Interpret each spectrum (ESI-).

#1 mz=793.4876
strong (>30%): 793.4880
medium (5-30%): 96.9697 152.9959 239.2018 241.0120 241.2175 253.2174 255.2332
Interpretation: [M-H]- of PI 31:1, C40H75O13P (rule-based lipid annotation).

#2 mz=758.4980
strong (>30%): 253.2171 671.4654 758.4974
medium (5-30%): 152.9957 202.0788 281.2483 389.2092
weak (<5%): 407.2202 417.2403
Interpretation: PS 16:1_18:1, C40H74NO10P, [M-H]-; phosphatidylserine by its class-specific fragments. Chain lengths come from the fragments; sn-positions and double-bond positions are open.

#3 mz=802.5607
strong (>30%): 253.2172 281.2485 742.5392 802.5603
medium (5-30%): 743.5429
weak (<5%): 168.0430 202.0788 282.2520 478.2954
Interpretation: Fragments are those of a phosphatidylcholine. Mass fits PC 16:1_18:1, C42H80NO8P, as [M+HCOO]-. Double-bond positions are not determined.

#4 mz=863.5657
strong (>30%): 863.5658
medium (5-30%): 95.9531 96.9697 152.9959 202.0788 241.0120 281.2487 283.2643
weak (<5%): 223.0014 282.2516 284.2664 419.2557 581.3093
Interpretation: Lipid: PI 18:0_18:1 (C45H85O13P, [M-H]-). Double-bond positions are not determined.
